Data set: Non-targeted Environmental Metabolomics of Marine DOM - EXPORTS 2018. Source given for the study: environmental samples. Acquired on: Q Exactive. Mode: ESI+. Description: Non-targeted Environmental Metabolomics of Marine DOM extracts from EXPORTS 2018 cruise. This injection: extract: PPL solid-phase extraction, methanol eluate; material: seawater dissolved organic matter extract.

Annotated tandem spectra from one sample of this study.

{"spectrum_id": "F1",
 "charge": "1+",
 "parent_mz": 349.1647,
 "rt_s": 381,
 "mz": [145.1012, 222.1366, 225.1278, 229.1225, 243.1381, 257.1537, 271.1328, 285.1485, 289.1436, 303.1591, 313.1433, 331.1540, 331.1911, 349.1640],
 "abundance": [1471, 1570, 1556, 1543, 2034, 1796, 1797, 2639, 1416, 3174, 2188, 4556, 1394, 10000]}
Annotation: The ion is C19H25O6+. Confidence 1.00.
Peak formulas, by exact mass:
  145.1012 = C11H13+
  225.1278 = C16H17O+
  229.1225 = C15H17O2+
  243.1381 = C16H19O2+
  257.1537 = C17H21O2+
  271.1328 = C17H19O3+
  285.1485 = C18H21O3+
  289.1436 = C17H21O4+
  303.1591 = C18H23O4+
  313.1433 = C19H21O4+
  331.1540 = C19H23O5+
  349.1640 = precursor

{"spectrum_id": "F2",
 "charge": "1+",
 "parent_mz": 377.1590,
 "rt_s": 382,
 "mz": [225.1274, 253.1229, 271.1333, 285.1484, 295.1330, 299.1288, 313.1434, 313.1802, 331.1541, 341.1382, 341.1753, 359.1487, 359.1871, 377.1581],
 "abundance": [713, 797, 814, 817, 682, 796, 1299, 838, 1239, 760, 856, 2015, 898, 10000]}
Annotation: The ion is C20H25O7+. Confidence 1.00.
Peak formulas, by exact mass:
  225.1274 = C16H17O+
  253.1229 = C17H17O2+
  271.1333 = C17H19O3+
  285.1484 = C18H21O3+
  295.1330 = C19H19O3+
  299.1288 = C18H19O4+
  313.1434 = C19H21O4+
  331.1541 = C19H23O5+
  341.1382 = C20H21O5+
  359.1487 = C20H23O6+
  377.1581 = precursor

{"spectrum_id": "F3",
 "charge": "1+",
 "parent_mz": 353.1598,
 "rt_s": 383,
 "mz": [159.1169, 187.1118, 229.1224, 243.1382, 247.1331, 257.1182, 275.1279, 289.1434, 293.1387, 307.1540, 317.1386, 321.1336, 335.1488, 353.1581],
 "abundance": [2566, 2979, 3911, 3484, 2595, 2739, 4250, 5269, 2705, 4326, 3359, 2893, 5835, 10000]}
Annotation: The ion is C18H25O7+. Confidence 1.00.
Peak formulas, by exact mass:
  159.1169 = C12H15+
  187.1118 = C13H15O+
  229.1224 = C15H17O2+
  243.1382 = C16H19O2+
  247.1331 = C15H19O3+
  257.1182 = C16H17O3+
  275.1279 = C16H19O4+
  289.1434 = C17H21O4+
  293.1387 = C16H21O5+
  307.1540 = C17H23O5+
  317.1386 = C18H21O5+
  321.1336 = C17H21O6+
  335.1488 = C18H23O6+
  353.1581 = precursor

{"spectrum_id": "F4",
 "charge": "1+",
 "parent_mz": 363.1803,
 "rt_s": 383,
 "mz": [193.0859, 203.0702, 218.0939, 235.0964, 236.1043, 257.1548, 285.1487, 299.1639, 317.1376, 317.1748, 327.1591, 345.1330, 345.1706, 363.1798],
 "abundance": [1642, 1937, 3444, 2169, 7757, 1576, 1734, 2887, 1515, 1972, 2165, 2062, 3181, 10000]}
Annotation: The ion is C20H27O6+. Confidence 1.00.
Peak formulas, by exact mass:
  193.0859 = C11H13O3+
  203.0702 = C12H11O3+
  218.0939 = C13H14O3+•
  235.0964 = C13H15O4+
  236.1043 = C13H16O4+•
  285.1487 = C18H21O3+
  299.1639 = C19H23O3+
  317.1376 = C18H21O5+
  317.1748 = C19H25O4+
  327.1591 = C20H23O4+
  345.1706 = C20H25O5+
  363.1798 = precursor

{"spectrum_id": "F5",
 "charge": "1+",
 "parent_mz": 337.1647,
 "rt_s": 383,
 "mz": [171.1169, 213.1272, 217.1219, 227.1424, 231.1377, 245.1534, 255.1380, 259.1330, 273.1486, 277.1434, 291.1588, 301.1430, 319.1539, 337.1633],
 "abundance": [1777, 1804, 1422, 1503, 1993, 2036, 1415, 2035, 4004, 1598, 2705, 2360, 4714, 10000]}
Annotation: The ion is C18H25O6+. Confidence 1.00.
Peak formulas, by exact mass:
  171.1169 = C13H15+
  213.1272 = C15H17O+
  217.1219 = C14H17O2+
  227.1424 = C16H19O+
  231.1377 = C15H19O2+
  245.1534 = C16H21O2+
  255.1380 = C17H19O2+
  259.1330 = C16H19O3+
  273.1486 = C17H21O3+
  277.1434 = C16H21O4+
  291.1588 = C17H23O4+
  301.1430 = C18H21O4+
  319.1539 = C18H23O5+
  337.1633 = precursor

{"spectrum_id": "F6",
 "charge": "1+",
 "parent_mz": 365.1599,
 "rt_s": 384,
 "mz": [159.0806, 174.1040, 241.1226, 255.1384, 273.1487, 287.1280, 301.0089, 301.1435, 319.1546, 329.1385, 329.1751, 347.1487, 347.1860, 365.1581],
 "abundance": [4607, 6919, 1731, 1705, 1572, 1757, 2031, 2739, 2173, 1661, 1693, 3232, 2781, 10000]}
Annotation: The ion is C19H25O7+. Confidence 1.00.
Peak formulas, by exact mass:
  159.0806 = C11H11O+
  174.1040 = C12H14O+•
  241.1226 = C16H17O2+
  255.1384 = C17H19O2+
  273.1487 = C17H21O3+
  287.1280 = C17H19O4+
  301.1435 = C18H21O4+
  319.1546 = C18H23O5+
  329.1385 = C19H21O5+
  347.1487 = C19H23O6+
  365.1581 = precursor

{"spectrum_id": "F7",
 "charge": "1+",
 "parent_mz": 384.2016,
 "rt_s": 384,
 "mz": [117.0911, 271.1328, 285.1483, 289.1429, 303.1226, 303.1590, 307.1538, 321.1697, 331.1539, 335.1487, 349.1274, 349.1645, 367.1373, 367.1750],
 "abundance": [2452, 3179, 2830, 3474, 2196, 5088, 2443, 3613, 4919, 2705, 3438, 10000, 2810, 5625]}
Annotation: Ion C19H30NO7+, likely [M+NH4]+ of C19H26O7; structure open. Confidence 0.98.
Peak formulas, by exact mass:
  117.0911 = C6H13O2+
  271.1328 = C17H19O3+
  285.1483 = C18H21O3+
  289.1429 = C17H21O4+
  303.1226 = C17H19O5+
  303.1590 = C18H23O4+
  307.1538 = C17H23O5+
  321.1697 = C18H25O5+
  331.1539 = C19H23O5+
  335.1487 = C18H23O6+
  349.1645 = C19H25O6+
  367.1750 = C19H27O7+

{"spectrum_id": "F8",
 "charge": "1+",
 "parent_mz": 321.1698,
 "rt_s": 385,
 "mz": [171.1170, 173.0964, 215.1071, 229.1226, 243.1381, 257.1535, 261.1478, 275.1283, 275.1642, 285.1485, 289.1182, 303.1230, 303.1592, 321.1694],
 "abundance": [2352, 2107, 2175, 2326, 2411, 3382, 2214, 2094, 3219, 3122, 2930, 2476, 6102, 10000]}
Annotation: The ion is C18H25O5+. Confidence 1.00.
Peak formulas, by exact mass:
  171.1170 = C13H15+
  173.0964 = C12H13O+
  215.1071 = C14H15O2+
  229.1226 = C15H17O2+
  243.1381 = C16H19O2+
  257.1535 = C17H21O2+
  261.1478 = C16H21O3+
  275.1283 = C16H19O4+
  275.1642 = C17H23O3+
  285.1485 = C18H21O3+
  303.1592 = C18H23O4+
  321.1694 = precursor

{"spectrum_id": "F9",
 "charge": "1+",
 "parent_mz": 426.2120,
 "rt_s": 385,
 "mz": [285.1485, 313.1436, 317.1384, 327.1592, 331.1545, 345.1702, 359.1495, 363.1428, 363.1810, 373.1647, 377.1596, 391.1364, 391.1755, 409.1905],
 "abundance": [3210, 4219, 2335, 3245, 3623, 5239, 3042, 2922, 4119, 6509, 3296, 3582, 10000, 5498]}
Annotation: Ion C21H32NO8+, likely [M+NH4]+ of C21H28O8; structure open. Confidence 0.96.
Peak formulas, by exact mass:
  285.1485 = C18H21O3+
  313.1436 = C19H21O4+
  317.1384 = C18H21O5+
  327.1592 = C20H23O4+
  331.1545 = C19H23O5+
  345.1702 = C20H25O5+
  359.1495 = C20H23O6+
  363.1428 = C19H23O7+
  363.1810 = C20H27O6+
  373.1647 = C21H25O6+
  377.1596 = C20H25O7+
  391.1755 = C21H27O7+

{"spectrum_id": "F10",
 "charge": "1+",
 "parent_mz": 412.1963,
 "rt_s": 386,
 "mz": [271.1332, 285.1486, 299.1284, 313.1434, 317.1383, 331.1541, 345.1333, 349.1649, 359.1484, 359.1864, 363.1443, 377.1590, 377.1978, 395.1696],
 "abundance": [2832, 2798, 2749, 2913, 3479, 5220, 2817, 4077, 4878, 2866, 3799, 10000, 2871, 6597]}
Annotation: Ion C20H30NO8+, likely [M+NH4]+ of C20H26O8; structure open. Confidence 0.96.
Peak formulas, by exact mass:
  271.1332 = C17H19O3+
  285.1486 = C18H21O3+
  299.1284 = C18H19O4+
  313.1434 = C19H21O4+
  317.1383 = C18H21O5+
  331.1541 = C19H23O5+
  345.1333 = C19H21O6+
  349.1649 = C19H25O6+
  359.1484 = C20H23O6+
  363.1443 = C19H23O7+
  377.1590 = C20H25O7+
  395.1696 = C20H27O8+

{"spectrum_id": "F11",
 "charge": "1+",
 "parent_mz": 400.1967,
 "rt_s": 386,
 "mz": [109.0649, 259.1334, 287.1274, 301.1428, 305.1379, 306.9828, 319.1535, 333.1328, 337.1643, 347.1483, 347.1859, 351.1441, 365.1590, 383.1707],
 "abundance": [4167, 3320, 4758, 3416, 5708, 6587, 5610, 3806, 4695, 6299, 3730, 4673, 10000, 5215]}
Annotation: Ion C19H30NO8+, likely [M+NH4]+ of C19H26O8; structure open. Confidence 0.92.
Peak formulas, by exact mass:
  109.0649 = C7H9O+
  259.1334 = C16H19O3+
  287.1274 = C17H19O4+
  301.1428 = C18H21O4+
  305.1379 = C17H21O5+
  319.1535 = C18H23O5+
  333.1328 = C18H21O6+
  337.1643 = C18H25O6+
  347.1483 = C19H23O6+
  351.1441 = C18H23O7+
  365.1590 = C19H25O7+
  383.1707 = C19H27O8+

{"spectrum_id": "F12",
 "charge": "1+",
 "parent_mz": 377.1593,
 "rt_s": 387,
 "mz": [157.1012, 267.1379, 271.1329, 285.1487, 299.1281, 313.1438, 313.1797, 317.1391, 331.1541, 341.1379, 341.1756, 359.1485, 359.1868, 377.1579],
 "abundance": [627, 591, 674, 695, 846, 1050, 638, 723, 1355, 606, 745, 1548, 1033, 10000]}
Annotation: The ion is C20H25O7+. Confidence 1.00.
Peak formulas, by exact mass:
  157.1012 = C12H13+
  267.1379 = C18H19O2+
  271.1329 = C17H19O3+
  285.1487 = C18H21O3+
  299.1281 = C18H19O4+
  313.1438 = C19H21O4+
  317.1391 = C18H21O5+
  331.1541 = C19H23O5+
  341.1379 = C20H21O5+
  359.1485 = C20H23O6+
  377.1579 = precursor

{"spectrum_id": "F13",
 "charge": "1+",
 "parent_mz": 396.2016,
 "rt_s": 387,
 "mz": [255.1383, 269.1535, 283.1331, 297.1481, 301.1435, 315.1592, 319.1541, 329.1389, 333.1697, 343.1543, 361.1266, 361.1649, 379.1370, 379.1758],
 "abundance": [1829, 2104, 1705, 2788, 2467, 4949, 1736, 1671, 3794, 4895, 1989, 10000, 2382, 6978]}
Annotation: Ion C20H30NO7+, likely [M+NH4]+ of C20H26O7; structure open. Confidence 0.98.
Peak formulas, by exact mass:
  255.1383 = C17H19O2+
  269.1535 = C18H21O2+
  283.1331 = C18H19O3+
  297.1481 = C19H21O3+
  301.1435 = C18H21O4+
  315.1592 = C19H23O4+
  319.1541 = C18H23O5+
  329.1389 = C19H21O5+
  333.1697 = C19H25O5+
  343.1543 = C20H23O5+
  361.1649 = C20H25O6+
  379.1758 = C20H27O7+

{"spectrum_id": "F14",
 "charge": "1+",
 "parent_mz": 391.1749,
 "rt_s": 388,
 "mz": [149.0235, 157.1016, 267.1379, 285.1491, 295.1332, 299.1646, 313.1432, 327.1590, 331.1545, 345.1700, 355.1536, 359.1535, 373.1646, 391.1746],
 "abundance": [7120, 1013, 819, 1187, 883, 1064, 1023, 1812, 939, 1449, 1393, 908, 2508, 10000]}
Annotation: The ion is C21H27O7+. Confidence 0.99.
Peak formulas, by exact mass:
  149.0235 = C8H5O3+
  157.1016 = C12H13+
  267.1379 = C18H19O2+
  285.1491 = C18H21O3+
  295.1332 = C19H19O3+
  299.1646 = C19H23O3+
  313.1432 = C19H21O4+
  327.1590 = C20H23O4+
  331.1545 = C19H23O5+
  345.1700 = C20H25O5+
  355.1536 = C21H23O5+
  373.1646 = C21H25O6+
  391.1746 = precursor

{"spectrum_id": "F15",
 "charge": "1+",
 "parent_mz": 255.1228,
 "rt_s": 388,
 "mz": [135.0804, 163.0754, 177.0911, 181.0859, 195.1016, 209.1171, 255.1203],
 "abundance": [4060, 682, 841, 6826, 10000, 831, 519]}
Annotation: Ion C13H19O5+, likely [M+H]+ of C13H18O5; structure open. Confidence 0.93.
Peak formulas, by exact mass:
  135.0804 = C9H11O+
  163.0754 = C10H11O2+
  177.0911 = C11H13O2+
  181.0859 = C10H13O3+
  195.1016 = C11H15O3+
  209.1171 = C12H17O3+
  255.1203 = precursor

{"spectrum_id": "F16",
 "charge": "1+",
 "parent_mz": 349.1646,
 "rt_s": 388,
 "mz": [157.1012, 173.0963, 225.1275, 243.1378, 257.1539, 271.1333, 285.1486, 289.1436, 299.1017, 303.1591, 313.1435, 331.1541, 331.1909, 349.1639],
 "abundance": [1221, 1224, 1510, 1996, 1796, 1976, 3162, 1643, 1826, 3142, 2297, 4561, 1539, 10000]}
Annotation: The ion is C19H25O6+. Confidence 1.00.
Peak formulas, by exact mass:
  157.1012 = C12H13+
  173.0963 = C12H13O+
  225.1275 = C16H17O+
  243.1378 = C16H19O2+
  257.1539 = C17H21O2+
  271.1333 = C17H19O3+
  285.1486 = C18H21O3+
  289.1436 = C17H21O4+
  303.1591 = C18H23O4+
  313.1435 = C19H21O4+
  331.1541 = C19H23O5+
  349.1639 = precursor

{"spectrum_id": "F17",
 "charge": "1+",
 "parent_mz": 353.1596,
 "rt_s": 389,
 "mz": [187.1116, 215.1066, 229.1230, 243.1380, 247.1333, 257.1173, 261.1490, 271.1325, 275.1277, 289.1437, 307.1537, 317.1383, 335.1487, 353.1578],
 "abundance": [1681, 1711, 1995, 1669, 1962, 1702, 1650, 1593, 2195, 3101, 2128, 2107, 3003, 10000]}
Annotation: The ion is C18H25O7+. Confidence 1.00.
Peak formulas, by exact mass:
  187.1116 = C13H15O+
  215.1066 = C14H15O2+
  229.1230 = C15H17O2+
  243.1380 = C16H19O2+
  247.1333 = C15H19O3+
  257.1173 = C16H17O3+
  261.1490 = C16H21O3+
  271.1325 = C17H19O3+
  275.1277 = C16H19O4+
  289.1437 = C17H21O4+
  307.1537 = C17H23O5+
  317.1383 = C18H21O5+
  335.1487 = C18H23O6+
  353.1578 = precursor

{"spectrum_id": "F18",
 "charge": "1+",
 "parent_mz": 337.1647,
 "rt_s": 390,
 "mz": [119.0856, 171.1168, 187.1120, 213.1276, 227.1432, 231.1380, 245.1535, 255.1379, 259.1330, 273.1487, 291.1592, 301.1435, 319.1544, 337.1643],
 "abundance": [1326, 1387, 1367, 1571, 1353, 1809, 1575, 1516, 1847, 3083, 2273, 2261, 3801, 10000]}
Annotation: The ion is C18H25O6+. Confidence 1.00.
Peak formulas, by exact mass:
  119.0856 = C9H11+
  171.1168 = C13H15+
  187.1120 = C13H15O+
  213.1276 = C15H17O+
  227.1432 = C16H19O+
  231.1380 = C15H19O2+
  245.1535 = C16H21O2+
  255.1379 = C17H19O2+
  259.1330 = C16H19O3+
  273.1487 = C17H21O3+
  291.1592 = C17H23O4+
  301.1435 = C18H21O4+
  319.1544 = C18H23O5+
  337.1643 = precursor

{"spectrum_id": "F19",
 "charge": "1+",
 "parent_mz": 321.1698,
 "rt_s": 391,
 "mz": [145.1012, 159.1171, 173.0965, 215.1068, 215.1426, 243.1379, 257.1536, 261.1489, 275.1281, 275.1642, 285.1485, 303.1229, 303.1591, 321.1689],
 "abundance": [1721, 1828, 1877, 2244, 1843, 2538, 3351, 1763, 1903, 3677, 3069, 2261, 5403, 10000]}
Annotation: Ion C18H25O5+, likely [M+H]+ of C18H24O5; structure open. Confidence 0.84.
Peak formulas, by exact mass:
  145.1012 = C11H13+
  159.1171 = C12H15+
  173.0965 = C12H13O+
  215.1068 = C14H15O2+
  215.1426 = C15H19O+
  243.1379 = C16H19O2+
  257.1536 = C17H21O2+
  261.1489 = C16H21O3+
  275.1281 = C16H19O4+
  275.1642 = C17H23O3+
  285.1485 = C18H21O3+
  303.1591 = C18H23O4+
  321.1689 = precursor

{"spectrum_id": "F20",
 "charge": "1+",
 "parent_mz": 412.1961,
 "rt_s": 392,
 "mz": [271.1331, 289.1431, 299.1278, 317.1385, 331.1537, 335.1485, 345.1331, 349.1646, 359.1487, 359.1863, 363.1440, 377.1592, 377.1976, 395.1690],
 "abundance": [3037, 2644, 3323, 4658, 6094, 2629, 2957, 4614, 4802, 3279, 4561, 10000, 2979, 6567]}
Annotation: Ion C20H30NO8+, likely [M+NH4]+ of C20H26O8; structure open. Confidence 0.95.
Peak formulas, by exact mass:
  271.1331 = C17H19O3+
  289.1431 = C17H21O4+
  299.1278 = C18H19O4+
  317.1385 = C18H21O5+
  331.1537 = C19H23O5+
  335.1485 = C18H23O6+
  345.1331 = C19H21O6+
  349.1646 = C19H25O6+
  359.1487 = C20H23O6+
  363.1440 = C19H23O7+
  377.1592 = C20H25O7+
  395.1690 = C20H27O8+

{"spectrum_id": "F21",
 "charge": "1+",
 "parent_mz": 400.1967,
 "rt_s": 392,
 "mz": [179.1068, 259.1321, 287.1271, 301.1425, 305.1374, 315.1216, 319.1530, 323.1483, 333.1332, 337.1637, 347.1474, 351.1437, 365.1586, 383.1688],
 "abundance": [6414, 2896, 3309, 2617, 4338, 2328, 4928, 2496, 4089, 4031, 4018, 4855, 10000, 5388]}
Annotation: Ion C19H30NO8+, likely [M+NH4]+ of C19H26O8; structure open. Confidence 0.96.
Peak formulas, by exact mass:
  179.1068 = C11H15O2+
  259.1321 = C16H19O3+
  287.1271 = C17H19O4+
  323.1483 = C17H23O6+
  333.1332 = C18H21O6+
  337.1637 = C18H25O6+
  351.1437 = C18H23O7+
  365.1586 = C19H25O7+

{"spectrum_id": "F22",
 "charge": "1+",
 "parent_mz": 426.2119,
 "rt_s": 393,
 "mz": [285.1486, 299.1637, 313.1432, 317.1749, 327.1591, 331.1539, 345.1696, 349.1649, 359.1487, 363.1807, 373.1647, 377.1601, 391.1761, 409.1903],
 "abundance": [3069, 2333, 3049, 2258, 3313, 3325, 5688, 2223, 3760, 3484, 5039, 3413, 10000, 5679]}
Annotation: Ion C21H32NO8+, likely [M+NH4]+ of C21H28O8; structure open. Confidence 0.94.
Peak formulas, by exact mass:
  285.1486 = C18H21O3+
  299.1637 = C19H23O3+
  313.1432 = C19H21O4+
  317.1749 = C19H25O4+
  327.1591 = C20H23O4+
  331.1539 = C19H23O5+
  345.1696 = C20H25O5+
  349.1649 = C19H25O6+
  359.1487 = C20H23O6+
  363.1807 = C20H27O6+
  373.1647 = C21H25O6+
  377.1601 = C20H25O7+
  391.1761 = C21H27O7+

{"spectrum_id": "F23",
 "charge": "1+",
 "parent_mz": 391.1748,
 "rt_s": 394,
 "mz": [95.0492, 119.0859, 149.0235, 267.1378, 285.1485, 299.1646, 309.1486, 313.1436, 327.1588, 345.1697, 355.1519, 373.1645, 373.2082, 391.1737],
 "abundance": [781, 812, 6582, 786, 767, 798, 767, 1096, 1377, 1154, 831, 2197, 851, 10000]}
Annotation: The ion is C21H27O7+. Confidence 1.00.
Peak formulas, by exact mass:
  95.0492 = C6H7O+
  119.0859 = C9H11+
  149.0235 = C8H5O3+
  267.1378 = C18H19O2+
  285.1485 = C18H21O3+
  299.1646 = C19H23O3+
  309.1486 = C20H21O3+
  313.1436 = C19H21O4+
  327.1588 = C20H23O4+
  345.1697 = C20H25O5+
  373.1645 = C21H25O6+
  391.1737 = precursor

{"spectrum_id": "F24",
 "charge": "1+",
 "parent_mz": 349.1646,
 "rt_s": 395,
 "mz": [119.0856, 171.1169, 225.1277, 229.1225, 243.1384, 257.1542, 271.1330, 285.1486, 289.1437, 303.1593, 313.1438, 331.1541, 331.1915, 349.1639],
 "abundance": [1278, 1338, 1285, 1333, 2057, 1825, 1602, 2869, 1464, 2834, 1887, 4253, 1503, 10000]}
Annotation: The ion is C19H25O6+. Confidence 1.00.
Peak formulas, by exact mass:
  119.0856 = C9H11+
  171.1169 = C13H15+
  225.1277 = C16H17O+
  229.1225 = C15H17O2+
  243.1384 = C16H19O2+
  257.1542 = C17H21O2+
  271.1330 = C17H19O3+
  285.1486 = C18H21O3+
  289.1437 = C17H21O4+
  303.1593 = C18H23O4+
  313.1438 = C19H21O4+
  331.1541 = C19H23O5+
  349.1639 = precursor

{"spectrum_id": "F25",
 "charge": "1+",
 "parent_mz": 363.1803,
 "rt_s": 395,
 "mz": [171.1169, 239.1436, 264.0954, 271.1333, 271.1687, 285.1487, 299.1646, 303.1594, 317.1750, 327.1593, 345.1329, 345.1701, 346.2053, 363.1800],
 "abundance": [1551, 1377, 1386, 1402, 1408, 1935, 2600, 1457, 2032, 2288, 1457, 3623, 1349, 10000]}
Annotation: The ion is C20H27O6+. Confidence 1.00.
Peak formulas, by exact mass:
  171.1169 = C13H15+
  239.1436 = C17H19O+
  271.1333 = C17H19O3+
  271.1687 = C18H23O2+
  285.1487 = C18H21O3+
  299.1646 = C19H23O3+
  303.1594 = C18H23O4+
  317.1750 = C19H25O4+
  327.1593 = C20H23O4+
  345.1701 = C20H25O5+
  363.1800 = precursor

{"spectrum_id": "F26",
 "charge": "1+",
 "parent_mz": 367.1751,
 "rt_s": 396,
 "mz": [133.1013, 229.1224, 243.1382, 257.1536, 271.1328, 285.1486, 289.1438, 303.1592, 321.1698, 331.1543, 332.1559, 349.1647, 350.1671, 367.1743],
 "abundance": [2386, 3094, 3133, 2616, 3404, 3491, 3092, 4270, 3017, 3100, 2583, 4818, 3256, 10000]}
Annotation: The ion is C19H27O7+. Confidence 1.00.
Peak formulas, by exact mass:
  133.1013 = C10H13+
  229.1224 = C15H17O2+
  243.1382 = C16H19O2+
  257.1536 = C17H21O2+
  271.1328 = C17H19O3+
  285.1486 = C18H21O3+
  289.1438 = C17H21O4+
  303.1592 = C18H23O4+
  321.1698 = C18H25O5+
  331.1543 = C19H23O5+
  349.1647 = C19H25O6+
  367.1743 = precursor

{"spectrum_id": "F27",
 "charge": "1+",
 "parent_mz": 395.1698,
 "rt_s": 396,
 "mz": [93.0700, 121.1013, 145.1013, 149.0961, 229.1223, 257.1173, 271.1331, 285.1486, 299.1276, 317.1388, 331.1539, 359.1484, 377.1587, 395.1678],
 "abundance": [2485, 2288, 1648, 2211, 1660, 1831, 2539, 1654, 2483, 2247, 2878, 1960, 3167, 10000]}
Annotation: The ion is C20H27O8+. Confidence 1.00.
Peak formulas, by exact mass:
  93.0700 = C7H9+
  121.1013 = C9H13+
  145.1013 = C11H13+
  149.0961 = C10H13O+
  229.1223 = C15H17O2+
  257.1173 = C16H17O3+
  271.1331 = C17H19O3+
  285.1486 = C18H21O3+
  299.1276 = C18H19O4+
  317.1388 = C18H21O5+
  331.1539 = C19H23O5+
  359.1484 = C20H23O6+
  377.1587 = C20H25O7+
  395.1678 = precursor

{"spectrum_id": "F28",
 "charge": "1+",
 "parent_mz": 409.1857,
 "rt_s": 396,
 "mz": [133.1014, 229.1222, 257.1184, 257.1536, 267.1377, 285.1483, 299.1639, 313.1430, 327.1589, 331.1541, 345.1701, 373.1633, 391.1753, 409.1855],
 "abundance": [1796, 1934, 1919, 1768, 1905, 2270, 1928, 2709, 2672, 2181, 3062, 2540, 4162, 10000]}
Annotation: The ion is C21H29O8+. Confidence 1.00.
Peak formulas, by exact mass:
  133.1014 = C10H13+
  229.1222 = C15H17O2+
  257.1536 = C17H21O2+
  267.1377 = C18H19O2+
  285.1483 = C18H21O3+
  299.1639 = C19H23O3+
  313.1430 = C19H21O4+
  327.1589 = C20H23O4+
  331.1541 = C19H23O5+
  345.1701 = C20H25O5+
  391.1753 = C21H27O7+
  409.1855 = precursor

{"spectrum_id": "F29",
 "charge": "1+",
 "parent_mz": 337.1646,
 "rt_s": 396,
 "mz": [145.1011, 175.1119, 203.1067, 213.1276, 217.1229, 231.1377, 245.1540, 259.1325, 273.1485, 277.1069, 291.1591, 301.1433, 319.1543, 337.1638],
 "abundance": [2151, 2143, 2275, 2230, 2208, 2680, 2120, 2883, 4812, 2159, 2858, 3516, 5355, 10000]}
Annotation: Ion C18H25O6+, likely [M+H]+ of C18H24O6; structure open. Confidence 0.94.
Peak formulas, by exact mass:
  145.1011 = C11H13+
  175.1119 = C12H15O+
  203.1067 = C13H15O2+
  213.1276 = C15H17O+
  217.1229 = C14H17O2+
  231.1377 = C15H19O2+
  245.1540 = C16H21O2+
  259.1325 = C16H19O3+
  273.1485 = C17H21O3+
  277.1069 = C15H17O5+
  291.1591 = C17H23O4+
  301.1433 = C18H21O4+
  319.1543 = C18H23O5+
  337.1638 = precursor

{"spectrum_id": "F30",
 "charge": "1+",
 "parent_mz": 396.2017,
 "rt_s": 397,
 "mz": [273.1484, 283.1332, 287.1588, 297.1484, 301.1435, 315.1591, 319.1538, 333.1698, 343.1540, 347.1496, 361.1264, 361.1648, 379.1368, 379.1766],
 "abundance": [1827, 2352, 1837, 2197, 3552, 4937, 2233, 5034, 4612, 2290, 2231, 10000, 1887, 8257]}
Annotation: Ion C20H30NO7+, likely [M+NH4]+ of C20H26O7; structure open. Confidence 0.97.
Peak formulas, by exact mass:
  273.1484 = C17H21O3+
  283.1332 = C18H19O3+
  297.1484 = C19H21O3+
  301.1435 = C18H21O4+
  315.1591 = C19H23O4+
  319.1538 = C18H23O5+
  333.1698 = C19H25O5+
  343.1540 = C20H23O5+
  347.1496 = C19H23O6+
  361.1648 = C20H25O6+

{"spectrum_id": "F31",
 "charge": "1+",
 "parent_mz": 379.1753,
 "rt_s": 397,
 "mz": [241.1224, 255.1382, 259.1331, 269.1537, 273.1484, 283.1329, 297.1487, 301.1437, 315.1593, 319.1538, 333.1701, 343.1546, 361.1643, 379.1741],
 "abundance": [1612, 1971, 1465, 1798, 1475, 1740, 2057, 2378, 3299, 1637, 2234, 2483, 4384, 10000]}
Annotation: The ion is C20H27O7+. Confidence 1.00.
Peak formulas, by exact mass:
  241.1224 = C16H17O2+
  255.1382 = C17H19O2+
  259.1331 = C16H19O3+
  269.1537 = C18H21O2+
  273.1484 = C17H21O3+
  283.1329 = C18H19O3+
  297.1487 = C19H21O3+
  301.1437 = C18H21O4+
  315.1593 = C19H23O4+
  319.1538 = C18H23O5+
  333.1701 = C19H25O5+
  343.1546 = C20H23O5+
  361.1643 = C20H25O6+
  379.1741 = precursor

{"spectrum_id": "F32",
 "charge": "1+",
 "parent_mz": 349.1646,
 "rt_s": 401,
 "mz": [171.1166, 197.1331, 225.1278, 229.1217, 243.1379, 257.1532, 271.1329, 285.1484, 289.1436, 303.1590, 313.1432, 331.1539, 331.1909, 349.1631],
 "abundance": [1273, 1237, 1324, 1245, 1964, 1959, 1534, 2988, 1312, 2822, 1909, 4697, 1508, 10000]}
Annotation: The ion is C19H25O6+. Confidence 1.00.
Peak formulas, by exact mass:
  171.1166 = C13H15+
  197.1331 = C15H17+
  225.1278 = C16H17O+
  229.1217 = C15H17O2+
  243.1379 = C16H19O2+
  257.1532 = C17H21O2+
  271.1329 = C17H19O3+
  285.1484 = C18H21O3+
  289.1436 = C17H21O4+
  303.1590 = C18H23O4+
  313.1432 = C19H21O4+
  331.1539 = C19H23O5+
  349.1631 = precursor

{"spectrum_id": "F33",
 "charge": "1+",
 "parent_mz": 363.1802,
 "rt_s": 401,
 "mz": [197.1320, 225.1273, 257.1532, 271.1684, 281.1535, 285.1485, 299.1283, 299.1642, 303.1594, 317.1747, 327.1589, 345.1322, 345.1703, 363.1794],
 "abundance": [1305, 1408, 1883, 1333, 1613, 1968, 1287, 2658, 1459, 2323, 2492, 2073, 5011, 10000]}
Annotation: The ion is C20H27O6+. Confidence 1.00.
Peak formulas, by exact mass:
  197.1320 = C15H17+
  225.1273 = C16H17O+
  257.1532 = C17H21O2+
  271.1684 = C18H23O2+
  281.1535 = C19H21O2+
  285.1485 = C18H21O3+
  299.1283 = C18H19O4+
  299.1642 = C19H23O3+
  303.1594 = C18H23O4+
  317.1747 = C19H25O4+
  327.1589 = C20H23O4+
  345.1703 = C20H25O5+
  363.1794 = precursor
